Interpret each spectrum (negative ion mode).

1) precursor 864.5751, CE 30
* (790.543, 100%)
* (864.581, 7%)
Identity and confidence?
The ion is C48H83NO10P-. tR 0.7 min.

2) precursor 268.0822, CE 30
* (65.999, 100%) C3NO-
* (97.029, 4%) C5H5O2-
* (112.040, 67%) C5H6NO2-
Which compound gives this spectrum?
Best formula C12H15NO6 as [M-H]-; not identified further. tR 0.8 min.

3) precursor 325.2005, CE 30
* (167.146, 5%)
* (193.159, 4%) C13H21O-
* (249.185, 69%) C16H25O2- (loss of C2H4O3)
* (275.165, 47%) C17H23O3- (loss of CH6O2)
* (281.214, 5%)
* (293.175, 100%) C17H25O4- (loss of CH4O)
Annotation?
Ion C18H29O5-, likely [M-H]- of C18H30O5; structure open. tR 0.9 min.
Candidates for C18H30O5 [M-H]-, with the chance of each: 11-(2-methoxy-3,4-dimethyl-5-oxofuran-2-yl)undecanoic acid, COC1(CCCCCCCCCCC(=O)O)OC(=O)C(C)=C1C 19%; COC(=O)CCCCCCCCCCC1(O)OC(=O)C(C)=C1C 5%; CCC=C(C)C=CCCCC1(OC)CC(C)C(CC(=O)O)OO1 3%; not listed 73%

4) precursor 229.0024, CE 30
* (96.960, 100%) HO4S-
* (98.956, 27%)
* (138.969, 13%)
Which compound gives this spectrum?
Ion C5H9O8S-, likely [M-H]- of C5H10O8S; structure open. tR 0.9 min.
Candidates for C5H10O8S [M-H]-, with the chance of each: O=S(=O)(O)OCC1OC(O)C(O)C1O 29%; O=C(CO)C(O)C(O)COS(=O)(=O)O (in silico) 8%; O=S(=O)(O)OC1OC(CO)C(O)C1O 4%; not listed 59%

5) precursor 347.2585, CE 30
* (80.916, 4%)
* (155.107, 45%) C9H15O2-
* (163.148, 82%)
* (183.102, 100%) C10H15O3-
* (191.142, 4%)
* (231.211, 6%) C17H27-
* (285.256, 18%)
* (303.269, 8%) C21H35O- (loss of CO2)
* (319.269, 6%)
* (329.248, 69%) C22H33O2- (loss of H2O)
* (347.261, 71%) C22H35O3- precursor
Annotation?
The ion is C22H35O3-. tR 0.9 min.

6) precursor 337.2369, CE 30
* (80.916, 4%)
* (319.228, 100%) C20H31O3- (loss of H2O)
* (337.234, 13%)
What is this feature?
Ion C20H33O4-, likely [M-H]- of C20H34O4; structure open. tR 1.0 min.

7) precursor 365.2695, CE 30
* (347.260, 100%) C22H35O3- (loss of H2O)
* (365.270, 16%) C22H37O4- precursor
Identity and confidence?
Ion C22H37O4-, likely [M-H]- of C22H38O4; structure open. Likely class: Fatty Acyls. tR 1.0 min.

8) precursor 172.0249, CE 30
* (40.021, 15%)
* (41.004, 24%) C2HO-
* (41.999, 41%) CNO-
* (68.015, 100%) C3H2NO-
* (96.009, 99%) C4H2NO2- (loss of C2H4O3)
* (127.982, 10%)
What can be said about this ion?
Ion C6H6NO5-, likely [M-H]- of C6H7NO5; structure open. tR 1.1 min.
Candidates for C6H7NO5 [M-H]-, with the chance of each: [(Z)-4-methoxy-4-oxobut-2-enoyl]carbamic acid, COC(=O)C=CC(=O)NC(=O)O 7%; 4-(methoxycarbonylamino)-4-oxobut-2-enoic acid, COC(=O)NC(=O)C=CC(=O)O 5%; not listed 88%

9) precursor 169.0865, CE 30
* (41.004, 20%) C2HO-
* (53.040, 12%) C4H5-
* (67.022, 10%)
* (69.035, 64%) C4H5O-
* (79.959, 18%)
* (96.956, 12%)
* (97.029, 100%) C5H5O2- (loss of C4H8O)
* (107.060, 31%)
What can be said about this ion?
The ion is C9H13O3-. tR 1.1 min.

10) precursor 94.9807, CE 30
* (59.969, 12%)
* (76.971, 100%) CHO2S- (loss of H2O)
What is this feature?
The ion is CH3O3S-. tR 1.1 min.
Candidates for CH4O3S [M-H]-, with the chance of each: Methanesulfonic acid, CS(=O)(=O)O 6%; hydroxymethanesulfinic acid, O=S(O)CO 4%; sulfanylmethanetriol, OC(O)(O)S 3%; not listed 87%

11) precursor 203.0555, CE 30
* (43.019, 5%) C2H3O-
* (59.014, 100%) C2H3O2-
* (69.035, 8%) C4H5O-
* (71.014, 13%) C3H3O2-
* (83.016, 5%)
* (85.031, 6%)
* (97.028, 11%)
Annotation?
The ion is C8H11O6-. tR 1.2 min.
Candidates for C8H12O6 [M-H]-, with the chance of each: CC(=O)OC1C2OCC(O2)C(O)C1O 10%; CC(=O)OC1C(O)C2COC(O2)C1O 10%; not listed 80%

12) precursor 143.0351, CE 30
* (41.004, 84%) C2HO-
* (43.019, 100%) C2H3O-
* (44.999, 30%) CHO2- (loss of C5H6O2)
* (51.025, 11%) C4H3- (loss of C2H4O4)
* (55.019, 22%) C3H3O- (loss of C3H4O3)
* (57.035, 4%) C3H5O- (loss of C3H2O3)
* (59.015, 25%) C2H3O2- (loss of C4H4O2)
* (67.019, 8%) C4H3O- (loss of C2H4O3)
* (69.035, 15%) C4H5O- (loss of C2H2O3)
* (71.013, 33%) C3H3O2- (loss of C3H4O2)
* (79.018, 12%) C5H3O- (loss of CH2O2 + H2O)
* (87.008, 4%) C3H3O3- (loss of C3H4O)
* (95.015, 4%)
* (97.029, 5%) C5H5O2- (loss of CH2O2)
Which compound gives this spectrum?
The ion is C6H7O4-. tR 1.2 min.

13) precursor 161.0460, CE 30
* (41.004, 22%) C2HO-
* (57.035, 100%) C3H5O-
* (59.015, 13%) C2H3O2-
* (69.035, 18%) C4H5O- (loss of C2H4O4)
* (97.028, 7%)
* (161.045, 11%) C6H9O5- precursor
Identity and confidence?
The ion is C6H9O5-. tR 1.2 min.

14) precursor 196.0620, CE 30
* (40.020, 54%) C2H2N-
* (41.004, 13%) C2HO-
* (43.020, 13%) C2H3O-
* (67.019, 41%) C4H3O-
* (69.035, 26%) C4H5O-
* (71.013, 22%) C3H3O2-
* (79.018, 12%) C5H3O-
* (82.027, 10%)
* (83.015, 12%)
* (85.030, 10%) C4H5O2-
* (97.030, 100%) C5H5O2- (loss of C4H5NO2)
* (109.033, 10%)
* (111.043, 11%)
* (124.039, 31%) C6H6NO2- (loss of C3H4O2)
* (125.022, 11%)
* (139.042, 20%)
* (148.038, 40%)
* (196.063, 12%) C9H10NO4- precursor
Which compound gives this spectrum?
The ion is C9H10NO4-. tR 1.2 min.

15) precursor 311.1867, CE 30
* (249.187, 6%)
* (267.196, 100%) C16H27O3- (loss of CO2)
* (275.165, 15%) C17H23O3- (loss of 2 H2O)
* (293.178, 26%)
What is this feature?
Ion C17H27O5-, likely [M-H]- of C17H28O5; structure open. tR 1.2 min.
Candidates for C17H28O5 [M-H]-, with the chance of each: 11-(2-hydroxy-3,4-dimethyl-5-oxofuran-2-yl)undecanoic acid, CC1=C(C)C(O)(CCCCCCCCCCC(=O)O)OC1=O 35%; not listed 65%

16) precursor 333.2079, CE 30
* (43.019, 71%) C2H3O-
* (59.013, 79%) C2H3O2-
* (69.035, 100%) C4H5O-
* (95.049, 52%) C6H7O-
* (109.066, 46%) C7H9O-
* (123.081, 49%) C8H11O-
* (125.098, 80%) C8H13O-
* (134.073, 100%)
* (139.112, 89%) C9H15O-
* (147.081, 89%) C10H11O-
* (147.117, 49%) C11H15-
* (151.078, 51%)
* (161.094, 53%)
* (169.087, 97%) C9H13O3-
* (177.131, 49%)
* (206.134, 47%)
* (271.206, 44%) C19H27O- (loss of CH2O3)
* (315.155, 46%)
Identity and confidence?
Ion C20H29O4-, likely [M-H]- of C20H30O4; structure open. tR 1.2 min.

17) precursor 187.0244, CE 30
* (69.035, 12%) C4H5O-
* (71.014, 7%) C3H3O2-
* (87.008, 7%) C3H3O3-
* (97.030, 15%) C5H5O2- (loss of C2H2O4)
* (99.008, 100%) C4H3O3- (loss of C3H4O3)
What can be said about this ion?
Ion C7H7O6-, likely [M-H]- of C7H8O6; structure open. tR 1.4 min.
Candidates for C7H8O6 [M-H]-, with the chance of each: 2,4-dioxoheptanedioic acid, O=C(O)CCC(=O)CC(=O)C(=O)O (in silico) 12%; 2,4-dihydroxy-6-methylidene-5-oxooxane-2-carboxylic acid, C=C1OC(O)(C(=O)O)CC(O)C1=O 4%; not listed 84%

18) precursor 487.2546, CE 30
* (111.045, 4%) C6H7O2-
* (129.055, 4%) C6H9O3-
* (143.071, 5%) C7H11O3-
* (161.138, 6%)
* (245.193, 7%)
* (251.202, 13%) C16H27O2-
* (271.167, 4%)
* (289.182, 21%) C18H25O3-
* (307.190, 100%) C18H27O4-
Identity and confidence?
The ion is C24H39O10-. Likely class: Fatty Acyls. tR 1.4 min.
Candidates for C23H38O8 [M+HCOO]-, with the chance of each: CCCCCC(O)C=CC1C(O)CC(O)C1CC=CCC(=O)OC(CO)COC(C)=O 5%; CCCCCC(O)C=CC1C(O)CC(O)C1CC=CCC(=O)OCC(O)COC(C)=O 4%; CCCCCC(O)C=CC1C(O)CC(O)C1CC=CCC(=O)OCC(CO)OC(C)=O 4%; not listed 87%

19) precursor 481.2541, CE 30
* (152.996, 12%) C3H6O5P-
* (227.031, 4%)
* (245.041, 100%)
* (253.219, 34%)
* (255.232, 11%) C16H31O2-
* (283.267, 5%)
* (301.208, 6%)
* (347.252, 4%)
* (359.213, 6%)
Annotation?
[M-H]- of LPG 16:1, C22H43O9P (rule-based lipid annotation). tR 1.6 min.

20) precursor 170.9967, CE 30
* (59.014, 7%) C2H3O2-
* (79.957, 5%)
* (96.960, 100%) HO4S- (loss of C3H6O2)
Identity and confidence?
The ion is C3H7O6S-. Likely class: Organic sulfuric acids and derivatives. tR 1.7 min.

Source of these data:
Species named by the depositors: Galaxea fascicularis, Clavularia inflata
Mass spectrometer: ABI Sciex 6600 TripleTOF
Method: HILIC, negative mode
Time: 72 h
Treatment: control (27 °C)
Material: whole coral holobiont
This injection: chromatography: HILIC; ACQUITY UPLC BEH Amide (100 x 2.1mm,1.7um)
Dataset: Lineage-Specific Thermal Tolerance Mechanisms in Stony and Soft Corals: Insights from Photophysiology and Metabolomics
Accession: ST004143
